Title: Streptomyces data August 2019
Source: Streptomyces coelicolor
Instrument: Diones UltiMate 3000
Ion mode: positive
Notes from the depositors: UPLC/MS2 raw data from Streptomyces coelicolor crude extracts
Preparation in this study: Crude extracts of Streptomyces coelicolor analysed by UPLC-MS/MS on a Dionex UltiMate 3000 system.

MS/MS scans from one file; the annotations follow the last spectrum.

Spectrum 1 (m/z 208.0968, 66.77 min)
strong (>30%): 120.0807 [C8H10N+ phenylalanine immonium]
medium (5-30%): 166.0857 [C9H12NO2+ loss of C2H2O] 162.0909 [C10H12NO+ loss of CH2O2]
Spectrum 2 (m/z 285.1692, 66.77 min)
strong (>30%): 57.0707 [C4H9+]
medium (5-30%): 167.1057 [C10H15O2+] 179.1421 [C12H19O+] 169.0848 [C9H13O3+] 211.1325 [C12H19O3+ loss of C3H6O2] 201.0536 197.1525 [C12H21O2+ loss of C3H4O3] 85.0651 [C5H9O+] 191.1972 111.0806 [C7H11O+] 151.0755 [C9H11O2+] 267.1576 [C15H23O4+ loss of H2O] 59.8983
Spectrum 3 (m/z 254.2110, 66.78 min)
strong (>30%): 83.0860 [C6H11+] 177.1635 [C13H21+ loss of C2H7NO2] 201.1631 [C15H21+ loss of 2 H2O + NH3] 219.1740 [C15H23O+ loss of H2O + NH3] 237.1846 [C15H25O2+ loss of NH3] 93.0701 [C7H9+] 135.0802 [C9H11O+] 107.0858 [C8H11+] 153.0907 [C9H13O2+] 121.0646 [C8H9O+] 81.0702 [C6H9+] 95.0859 [C7H11+]
medium (5-30%): 69.0704 [C5H9+] 97.1014 [C7H13+]
Spectrum 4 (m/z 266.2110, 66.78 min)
strong (>30%): 196.2054 [C13H26N+ loss of C3H2O2] 224.2002 [C14H26NO+ loss of C2H2O]
medium (5-30%): 266.2099 [C16H28NO2+ precursor] 238.2158 [C15H28NO+ loss of CO] 236.1998 [C15H26NO+ loss of CH2O] 95.0858 [C7H11+] 109.1012 [C8H13+] 60.0451 [C2H6NO+] 248.1982
weak (<5%): 81.0702 [C6H9+] 83.0860 [C6H11+] 123.1169 [C9H15+]
Spectrum 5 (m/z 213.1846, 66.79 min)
strong (>30%): 213.1840 [C13H25O2+ precursor] 95.0858 [C7H11+] 81.0704 [C6H9+]
medium (5-30%): 139.0384 71.0497 [C4H7O+] 109.1012 [C8H13+] 121.1009 177.1630 [C13H21+ loss of 2 H2O] 135.1163 [C10H15+ loss of C3H10O2] 69.0705 [C5H9+] 67.0549 [C5H7+] 93.0700 [C7H9+] 83.0860 [C6H11+] 99.0805 [C6H11O+]
Spectrum 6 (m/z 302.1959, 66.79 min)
strong (>30%): 57.0707 [C4H9+]
medium (5-30%): 167.1064 [C10H15O2+] 253.1427 [C14H21O4+ loss of CH7NO] 267.1581 [C15H23O4+ loss of H2O + NH3] 225.1479 [C13H21O3+ loss of C2H7NO2] 211.1325 [C12H19O3+ loss of C3H9NO2] 169.0854 [C9H13O3+] 197.1526 [C12H21O2+] 166.9796 270.2407 179.1429 [C12H19O+] 111.0804 [C7H11O+] 59.9863 87.0263
Spectrum 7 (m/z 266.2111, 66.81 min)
strong (>30%): 196.2054 [C13H26N+ loss of C3H2O2] 224.2003 [C14H26NO+ loss of C2H2O]
medium (5-30%): 266.2097 [C16H28NO2+ precursor] 95.0861 [C7H11+] 238.2150 [C15H28NO+ loss of CO] 81.0704 [C6H9+] 109.1015 [C8H13+] 236.2010 [C15H26NO+ loss of CH2O] 248.2010 [C16H26NO+ loss of H2O] 57.0709
weak (<5%): 179.1796 [C13H23+ loss of C3H5NO2]
Spectrum 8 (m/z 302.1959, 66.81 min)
strong (>30%): 57.0707 [C4H9+]
medium (5-30%): 211.1319 [C12H19O3+ loss of C3H9NO2] 167.1066 [C10H15O2+] 169.0857 [C9H13O3+] 207.1376 [C13H19O2+ loss of C2H9NO3] 225.1479 [C13H21O3+ loss of C2H7NO2] 253.1431 [C14H21O4+ loss of CH7NO] 267.1563 111.0807 [C7H11O+] 197.1527 [C12H21O2+] 91.8835 298.9367 259.3143 214.8666
Spectrum 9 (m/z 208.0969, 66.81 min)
strong (>30%): 120.0807 [C8H10N+ phenylalanine immonium]
medium (5-30%): 166.0858 [C9H12NO2+ loss of C2H2O] 162.0907 [C10H12NO+ loss of CH2O2]
Spectrum 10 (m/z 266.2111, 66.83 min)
strong (>30%): 196.2054 [C13H26N+ loss of C3H2O2] 224.2002 [C14H26NO+ loss of C2H2O]
medium (5-30%): 266.2107 [C16H28NO2+ precursor] 81.0704 [C6H9+] 57.0707 [C4H9+] 109.1010 [C8H13+] 236.1990 [C15H26NO+ loss of CH2O] 238.2155 [C15H28NO+ loss of CO] 179.1786 [C13H23+ loss of C3H5NO2] 123.1169 [C9H15+] 248.2008 [C16H26NO+ loss of H2O] 95.0860 [C7H11+]
weak (<5%): 60.0453
Spectrum 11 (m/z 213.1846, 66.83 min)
strong (>30%): 213.1837 [C13H25O2+ precursor] 95.0858 [C7H11+] 81.0704 [C6H9+]
medium (5-30%): 109.1013 [C8H13+] 121.1010 177.1632 [C13H21+ loss of 2 H2O] 71.0498 [C4H7O+] 139.0385 135.1167 [C10H15+ loss of C3H10O2] 93.0700 [C7H9+] 83.0859 [C6H11+] 85.0653 [C5H9O+] 69.0708 107.0859 [C8H11+]
Spectrum 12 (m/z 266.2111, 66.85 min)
strong (>30%): 196.2052 [C13H26N+ loss of C3H2O2] 224.1999 [C14H26NO+ loss of C2H2O]
medium (5-30%): 266.2110 [C16H28NO2+ precursor] 95.0858 [C7H11+] 238.2161 [C15H28NO+ loss of CO] 236.2010 [C15H26NO+ loss of CH2O] 248.2004 [C16H26NO+ loss of H2O] 81.0703 [C6H9+] 109.1017 [C8H13+]
weak (<5%): 179.1796 [C13H23+ loss of C3H5NO2] 57.0708 97.1019 [C7H13+]

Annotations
1 (208.0968): Level 2: N-acetylphenylalanine | C11H13NO3 | [M+H]+ | CC(=O)NC(Cc1ccccc1)C(=O)O
2 (285.1692): Likely formula C15H24O5 ([M+H]+, ion C15H25O5+).
3 (254.2110): Composition C15H28NO2+; not identified further. Estimated probability 0.99.
4 (266.2110): Composition C16H28NO2+; not identified further. Estimated probability 0.93.
5 (213.1846): Likely formula C13H24O2 ([M+H]+, ion C13H25O2+).
6 (302.1959): Likely formula C15H24O5 ([M+NH4]+, ion C15H28NO5+). Estimated probability 0.97.
7 (266.2111): Composition C16H28NO2+; not identified further.
8 (302.1959): Likely formula C15H24O5 ([M+NH4]+, ion C15H28NO5+).
9 (208.0969): Putatively N-acetylphenylalanine (C11H13NO3, [M+H]+): CC(=O)NC(Cc1ccccc1)C(=O)O
10 (266.2111): Composition C16H28NO2+; not identified further.
11 (213.1846): Likely formula C13H24O2 ([M+H]+, ion C13H25O2+).
12 (266.2111): Composition C16H28NO2+; not identified further. Estimated probability 0.93.
